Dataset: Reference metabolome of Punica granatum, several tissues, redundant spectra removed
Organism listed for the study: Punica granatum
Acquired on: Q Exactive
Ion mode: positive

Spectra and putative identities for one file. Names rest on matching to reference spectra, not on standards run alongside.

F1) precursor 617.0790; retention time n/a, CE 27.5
69.0343 = 71 C4H5O+
79.0186 = 82 C5H3O+
81.0342 = 116 C5H5O+
97.0290 = 52 C5H5O2+
107.0132 = 26
109.0288 = 73 C6H5O2+
125.0235 = 40 C6H5O3+
127.0393 = 51 C6H7O3+
143.0340 = 90 C6H7O4+
153.0183 = 999 C7H5O4+
187.0393 = 32
203.0339 = 28
213.0184 = 28
215.0338 = 33
231.0289 = 136 C12H7O5+
241.0132 = 29
259.0238 = 252 C13H7O6+
275.0186 = 25
276.0261 = 31
277.0344 = 769 C13H9O7+
303.0135 = 228
617.0783 = 28 C27H21O17+ precursor
Interpretation: Ion formula C27H21O17+; adduct and structure open. Estimated probability 0.99.

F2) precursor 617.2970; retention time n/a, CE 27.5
124.0759 = 74 C7H10NO+
136.0758 = 134 C8H10NO+
164.0707 = 124 C9H10NO2+
176.0707 = 192 C10H10NO2+
238.1097 = 115 C15H14N2O+•
239.1179 = 88 C15H15N2O+
251.1182 = 72 C16H15N2O+
265.1336 = 102 C17H17N2O+
271.1443 = 92 C16H19N2O2+
279.1128 = 999 C17H15N2O2+
280.1198 = 79
297.1234 = 478 C17H17N2O3+
309.1234 = 153 C18H17N2O3+
310.1307 = 85
321.1234 = 105 C19H17N2O3+
337.1184 = 229 C19H17N2O4+
338.1258 = 102 C19H18N2O4+•
339.1341 = 797 C19H19N2O4+
371.1604 = 107 C20H23N2O5+
460.1868 = 306 C26H26N3O5+
462.2025 = 308 C26H28N3O5+
585.2708 = 896 C33H37N4O6+ (CH4O lost)
Interpretation: Likely formula C34H40N4O7 ([M+H]+, ion C34H41N4O7+). Estimated probability 0.99.
Candidates for C34H40N4O7 [M+H]+, with the chance of each: C=CC1=C(C)C(Cc2[nH]c(C3c4[nH]c(CC5NC(=O)C(C)=C5CC)c(C)c4C(=O)C3C(=O)OC)c(CCC(=O)O)c2C)NC1=O (in silico), p=0.18 | other, p=0.82

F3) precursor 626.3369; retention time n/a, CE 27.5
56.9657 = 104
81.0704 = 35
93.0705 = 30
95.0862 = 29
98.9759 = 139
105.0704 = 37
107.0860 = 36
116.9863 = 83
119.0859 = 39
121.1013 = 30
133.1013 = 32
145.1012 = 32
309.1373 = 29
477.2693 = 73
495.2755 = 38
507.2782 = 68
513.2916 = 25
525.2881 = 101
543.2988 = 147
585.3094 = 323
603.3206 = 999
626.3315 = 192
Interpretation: Unknown.

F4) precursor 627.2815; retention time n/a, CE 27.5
122.0967 = 115 C8H12N+
150.0914 = 353 C9H12NO+
237.1021 = 86 C15H13N2O+
248.0944 = 77
249.1022 = 130 C16H13N2O+
250.1099 = 185 C16H14N2O+•
251.1178 = 146 C16H15N2O+
261.1025 = 100 C17H13N2O+
263.1180 = 383 C17H15N2O+
279.1128 = 332 C17H15N2O2+
291.1127 = 172 C18H15N2O2+
307.1078 = 151 C18H15N2O3+
309.1236 = 122 C18H17N2O3+
335.1028 = 104 C19H15N2O4+
337.1186 = 280 C19H17N2O4+
355.1289 = 73 C19H19N2O5+
357.1452 = 101 C19H21N2O5+
367.1291 = 244 C20H19N2O5+
474.2036 = 90 C27H28N3O5+
504.2131 = 999 C28H30N3O6+
505.2196 = 89
506.2290 = 629 C28H32N3O6+
Interpretation: Likely formula C35H38N4O7 ([M+H]+, ion C35H39N4O7+). Estimated probability 0.95.

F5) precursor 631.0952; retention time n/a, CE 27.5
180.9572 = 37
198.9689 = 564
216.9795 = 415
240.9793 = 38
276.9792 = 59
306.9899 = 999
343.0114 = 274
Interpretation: Unassigned.

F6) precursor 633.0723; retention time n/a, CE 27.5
53.0395 = 21
69.0343 = 34
79.0186 = 74 C5H3O+
81.0342 = 237 C5H5O+
109.0288 = 80 C6H5O2+
125.0237 = 36
143.0340 = 84 C6H7O4+
153.0183 = 999 C7H5O4+
235.0239 = 23
337.0190 = 38
445.0399 = 70 C20H13O12+
463.0509 = 61 C20H15O13+
Interpretation: Ion formula C27H21O18+; adduct and structure open. Estimated probability 0.99.

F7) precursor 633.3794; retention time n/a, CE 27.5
81.0706 = 180 C6H9+
91.0548 = 199 C7H7+
93.0706 = 130 C7H9+
95.0862 = 150 C7H11+
105.0702 = 191 C8H9+
107.0860 = 200 C8H11+
109.1015 = 88 C8H13+
119.0496 = 291 C8H7O+
119.0858 = 221 C9H11+
121.1015 = 113 C9H13+
131.0858 = 127 C10H11+
133.1014 = 126 C10H13+
145.1013 = 154 C11H13+
147.0442 = 999 C9H7O2+
147.1171 = 92 C11H15+
159.1170 = 134 C12H15+
185.1328 = 132 C14H17+
187.1482 = 137 C14H19+
201.1643 = 135 C15H21+
213.1636 = 109 C16H21+
405.3162 = 153 C29H41O+
451.3222 = 133 C30H43O3+
Interpretation: Likely formula C39H52O7 ([M+H]+, ion C39H53O7+). Estimated probability 0.92.

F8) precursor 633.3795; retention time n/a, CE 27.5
67.0551 = 75 C5H7+
81.0707 = 69 C6H9+
91.0548 = 103 C7H7+
93.0704 = 86 C7H9+
95.0860 = 109 C7H11+
105.0703 = 146 C8H9+
107.0860 = 109 C8H11+
109.1016 = 66 C8H13+
119.0494 = 125 C8H7O+
119.0857 = 120 C9H11+
121.1017 = 84 C9H13+
133.1017 = 104 C10H13+
145.1011 = 87 C11H13+
147.0442 = 454 C9H7O2+
147.1172 = 61 C11H15+
159.1173 = 62 C12H15+
175.1484 = 74 C13H19+
187.1481 = 79 C14H19+
189.1636 = 130 C14H21+
423.3264 = 96 C29H43O2+
451.3215 = 141 C30H43O3+
469.3318 = 999 C30H45O4+
Interpretation: Likely formula C39H52O7 ([M+H]+, ion C39H53O7+). Class: Prenol lipids. Estimated probability 0.98.

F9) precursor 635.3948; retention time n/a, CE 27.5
81.0706 = 134 C6H9+
91.0549 = 173 C7H7+
93.0704 = 137 C7H9+
95.0861 = 216 C7H11+
105.0704 = 153 C8H9+
107.0860 = 213 C8H11+
109.1014 = 103 C8H13+
119.0495 = 259 C8H7O+
119.0859 = 243 C9H11+
121.1014 = 140 C9H13+
133.1013 = 167 C10H13+
145.1011 = 171 C11H13+
147.0442 = 999 C9H7O2+
147.1171 = 122 C11H15+
165.0547 = 275 C9H9O3+
175.1481 = 109 C13H19+
187.1484 = 143 C14H19+
201.1640 = 189 C15H21+
203.1794 = 112 C15H23+
213.1638 = 112 C16H21+
435.3273 = 142 C30H43O2+
453.3368 = 139 C30H45O3+
Interpretation: Likely formula C39H54O7 ([M+H]+, ion C39H55O7+). Estimated probability 0.98.

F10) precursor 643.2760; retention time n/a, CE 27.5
110.0969 = 131
136.0757 = 122 C8H10NO+
138.0914 = 172 C8H12NO+
166.0862 = 207 C9H12NO2+
172.0394 = 288 C10H6NO2+
190.0499 = 240 C10H8NO3+
204.0657 = 457 C11H10NO3+
225.1017 = 146
227.1180 = 213 C14H15N2O+
269.1287 = 245 C16H17N2O2+
287.1394 = 209 C16H19N2O3+
297.1239 = 121 C17H17N2O3+
325.1183 = 361 C18H17N2O4+
398.1501 = 261 C24H20N3O3+
399.1580 = 302 C24H21N3O3+•
416.1606 = 212 C24H22N3O4+
446.1711 = 285 C25H24N3O5+
458.1712 = 685 C26H24N3O5+
490.1985 = 121 C27H28N3O6+
569.2392 = 130 C32H33N4O6+ (C3H6O2 lost)
593.2397 = 154 C34H33N4O6+ (CH6O2 lost)
611.2501 = 999 C34H35N4O7+ (CH4O lost)
Interpretation: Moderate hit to Ep-PxB-6, C=CC1=C(C)C(=Cc2[nH]c(C3c4[nH]c(Cc5[nH]c(C=O)c(C)c5CCO)c(C)c4C(=O)C3C(=O)OC)c(CCC(=O)O)c2C)NC1=O; C35H38N4O8 as [M+H]+. The formula is firmer than the structure.

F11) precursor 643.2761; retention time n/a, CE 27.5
108.0811 = 101
136.0757 = 101 C8H10NO+ (*C=C1NC(=O)C(C=C)=C1C)
138.0912 = 112 C8H12NO+
166.0864 = 128 C9H12NO2+ (*Cc1[nH]c(C=O)c(C)c1CCO)
172.0392 = 237 C10H6NO2+
190.0497 = 180 C10H8NO3+
204.0655 = 417 C11H10NO3+
225.1026 = 106
227.1179 = 143 C14H15N2O+
269.1281 = 171 C16H17N2O2+
271.1073 = 98 C15H15N2O3+
273.1241 = 88 C15H17N2O3+
287.1391 = 199 C16H19N2O3+ (*c1[nH]c(C=C2NC(=O)C(C=C)=C2C)c(C)c1CCC(=O)O)
325.1185 = 283 C18H17N2O4+
398.1500 = 186 C24H20N3O3+
399.1577 = 303 C24H21N3O3+•
416.1597 = 179 C21H24N2O7+•
446.1711 = 208 C25H24N3O5+
458.1709 = 468 C26H24N3O5+
569.2398 = 89 C32H33N4O6+ (C3H6O2 lost)
593.2421 = 104 C34H33N4O6+ (CH6O2 lost)
611.2501 = 999 C34H35N4O7+ (CH4O lost)
Interpretation: Level 2: Ep-PxB-6 | C35H38N4O8 | [M+H]+ | O=C1NC(=Cc2[nH]c(C3c4[nH]c(Cc5[nH]c(C=O)c(C)c5CCO)c(C)c4C(=O)C3C(=O)OC)c(CCC(=O)O)c2C)C(C)=C1C=C

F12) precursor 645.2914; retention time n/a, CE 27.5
110.0968 = 315 C7H12N+
136.0759 = 446 C8H10NO+
138.0916 = 406 C8H12NO+
166.0865 = 666 C9H12NO2+
172.0394 = 302 C10H6NO2+
204.0659 = 433 C11H10NO3+
251.1180 = 271 C16H15N2O+
263.1181 = 309 C17H15N2O+
267.1128 = 359 C16H15N2O2+
279.1131 = 507 C17H15N2O2+
285.1235 = 633 C16H17N2O3+
297.1233 = 888 C17H17N2O3+
309.1234 = 406 C18H17N2O3+
325.1177 = 438
337.1184 = 999 C19H17N2O4+
448.1865 = 480 C25H26N3O5+
449.1945 = 515 C25H27N3O5+•
450.2024 = 361 C25H28N3O5+
460.1880 = 427 C26H26N3O5+
490.1978 = 951 C27H28N3O6+
522.2242 = 298 C28H32N3O7+
613.2654 = 949 C34H37N4O7+ (CH4O lost)
Interpretation: Likely formula C35H40N4O8 ([M+H]+, ion C35H41N4O8+). Estimated probability 0.99.
Candidates for C35H40N4O8 [M+H]+, with the chance of each: C=CC1=C(C)C(Cc2[nH]c(C3c4[nH]c(Cc5[nH]c(C=O)c(C)c5CCO)c(C)c4C(=O)C3C(=O)OC)c(CCC(=O)O)c2C)NC1=O, p=0.43 | other, p=0.57

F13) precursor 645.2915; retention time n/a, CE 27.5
108.0812 = 322 C7H10N+
136.0759 = 478 C8H10NO+
138.0914 = 358 C8H12NO+
152.0707 = 392 C8H10NO2+
166.0864 = 527 C9H12NO2+
172.0391 = 310 C10H6NO2+
204.0660 = 363 C11H10NO3+
251.1179 = 342 C16H15N2O+
267.1127 = 304 C16H15N2O2+
279.1130 = 591 C17H15N2O2+
285.1232 = 592 C16H17N2O3+
297.1237 = 716 C17H17N2O3+
325.1184 = 327 C18H17N2O4+
337.1185 = 698 C19H17N2O4+
448.1875 = 732 C25H26N3O5+
449.1953 = 619 C25H27N3O5+•
450.2020 = 457 C25H28N3O5+
460.1870 = 592 C26H26N3O5+
490.1981 = 999 C27H28N3O6+
492.2148 = 409 C27H30N3O6+
522.2244 = 305 C28H32N3O7+
613.2658 = 897 C34H37N4O7+ (CH4O lost)
Interpretation: Likely formula C35H40N4O8 ([M+H]+, ion C35H41N4O8+). Estimated probability 0.98.
Candidates for C35H40N4O8 [M+H]+, with the chance of each: C=CC1=C(C)C(Cc2[nH]c(C3c4[nH]c(Cc5[nH]c(C=O)c(C)c5CCO)c(C)c4C(=O)C3C(=O)OC)c(CCC(=O)O)c2C)NC1=O, p=0.43 | other, p=0.57

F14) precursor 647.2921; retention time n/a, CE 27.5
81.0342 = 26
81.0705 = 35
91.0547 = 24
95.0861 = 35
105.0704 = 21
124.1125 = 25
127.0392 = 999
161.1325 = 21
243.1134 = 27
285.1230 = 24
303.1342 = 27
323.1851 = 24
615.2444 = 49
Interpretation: Not annotated.

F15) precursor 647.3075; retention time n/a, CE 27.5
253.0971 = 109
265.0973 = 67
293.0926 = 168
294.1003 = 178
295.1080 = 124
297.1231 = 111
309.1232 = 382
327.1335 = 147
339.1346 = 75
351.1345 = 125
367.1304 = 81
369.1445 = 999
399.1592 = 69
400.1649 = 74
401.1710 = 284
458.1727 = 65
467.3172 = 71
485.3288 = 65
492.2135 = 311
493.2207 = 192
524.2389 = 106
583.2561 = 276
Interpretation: Unassigned.

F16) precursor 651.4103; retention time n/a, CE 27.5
55.0551 = 267 C4H7+
67.0551 = 999 C5H7+
69.0342 = 303 C4H5O+
69.0708 = 175 C5H9+
79.0550 = 348 C6H7+
81.0342 = 513 C5H5O+
81.0706 = 688 C6H9+
83.0498 = 264 C5H7O+
91.0548 = 406 C7H7+
93.0704 = 434 C7H9+
95.0861 = 500 C7H11+
97.1019 = 172 C7H13+
105.0703 = 307 C8H9+
107.0860 = 262 C8H11+
109.1016 = 587 C8H13+
119.0858 = 255 C9H11+
131.0858 = 176 C10H11+
133.1014 = 162 C10H13+
173.1172 = 213 C9H17O3+
229.1437 = 360 C12H21O4+
633.3986 = 257
651.4028 = 179
Interpretation: Ion formula C36H59O10+; adduct and structure open. Estimated probability 0.99.

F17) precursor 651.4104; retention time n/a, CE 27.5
55.0551 = 300 C4H7+
67.0551 = 999 C5H7+
69.0343 = 225 C4H5O+
69.0706 = 163 C5H9+
79.0550 = 332 C6H7+
81.0342 = 529 C5H5O+
81.0706 = 603 C6H9+
83.0499 = 305 C5H7O+
91.0548 = 262 C7H7+
93.0705 = 371 C7H9+
95.0861 = 444 C7H11+
97.0288 = 185 C5H5O2+
97.1017 = 183 C7H13+
105.0702 = 204 C8H9+
107.0860 = 214 C8H11+
109.1016 = 549 C8H13+
119.0857 = 204 C9H11+
121.1014 = 173 C9H13+
125.0961 = 158 C8H13O+
129.0546 = 165 C6H9O3+
227.1268 = 180
229.1430 = 195 C12H21O4+
Interpretation: Ion formula C36H59O10+; adduct and structure open. Estimated probability 0.99.

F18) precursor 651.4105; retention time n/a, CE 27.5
55.0552 = 280 C4H7+
57.0344 = 144 C3H5O+
67.0551 = 999 C5H7+
69.0343 = 330 C4H5O+
79.0550 = 312 C6H7+
81.0342 = 363 C5H5O+
81.0706 = 559 C6H9+
83.0863 = 146 C6H11+
91.0549 = 300 C7H7+
93.0704 = 326 C7H9+
95.0861 = 338 C7H11+
105.0703 = 228 C8H9+
107.0860 = 247 C8H11+
109.1016 = 597 C8H13+
117.0701 = 162 C9H9+
119.0858 = 283 C9H11+
121.1014 = 155 C9H13+
131.0858 = 195 C10H11+
133.1015 = 143 C10H13+
173.1184 = 215 C9H17O3+
229.1436 = 446 C12H21O4+
633.4007 = 199 C36H57O9+ (H2O lost)
Interpretation: Ion formula C36H59O10+; adduct and structure open. Estimated probability 0.99.

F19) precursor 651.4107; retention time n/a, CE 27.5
55.0551 = 339 C4H7+
67.0551 = 999 C5H7+
69.0343 = 319 C4H5O+
69.0708 = 187 C5H9+
79.0550 = 373 C6H7+
81.0342 = 577 C5H5O+
81.0706 = 713 C6H9+
83.0498 = 260 C5H7O+
83.0862 = 166 C6H11+
91.0548 = 285 C7H7+
93.0705 = 398 C7H9+
95.0862 = 437 C7H11+
97.0291 = 208 C5H5O2+
97.1018 = 162 C7H13+
105.0702 = 192 C8H9+
107.0859 = 234 C8H11+
109.1015 = 577 C8H13+
119.0859 = 222 C9H11+
227.1285 = 183 C12H19O4+
229.1432 = 323 C12H21O4+
633.3972 = 219
651.4108 = 234 C36H59O10+ precursor
Interpretation: Ion formula C36H59O10+; adduct and structure open. Estimated probability 0.99.

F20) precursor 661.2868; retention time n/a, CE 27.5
96.0813 = 210 C6H10N+
108.0811 = 155 C7H10N+
110.0969 = 288 C7H12N+
120.0810 = 192 C8H10N+
138.0914 = 387 C8H12NO+
166.0864 = 602 C9H12NO2+
172.0393 = 489 C10H6NO2+
190.0497 = 183 C10H8NO3+
204.0657 = 669 C11H10NO3+
251.1175 = 117 C16H15N2O+
265.0981 = 181 C16H13N2O2+
279.1132 = 126 C17H15N2O2+
293.0919 = 140 C17H13N2O3+
325.1183 = 217 C18H17N2O4+
341.1128 = 222
353.1139 = 153 C19H17N2O5+
357.1446 = 238 C19H21N2O5+
458.1688 = 115 C23H26N2O8+•
488.1831 = 145 C27H26N3O6+
506.1929 = 999 C27H28N3O7+
538.2201 = 141 C28H32N3O8+
611.2495 = 274 C34H35N4O7+ (CH6O2 lost)
Interpretation: Likely formula C35H40N4O9 ([M+H]+, ion C35H41N4O9+). Estimated probability 0.99.
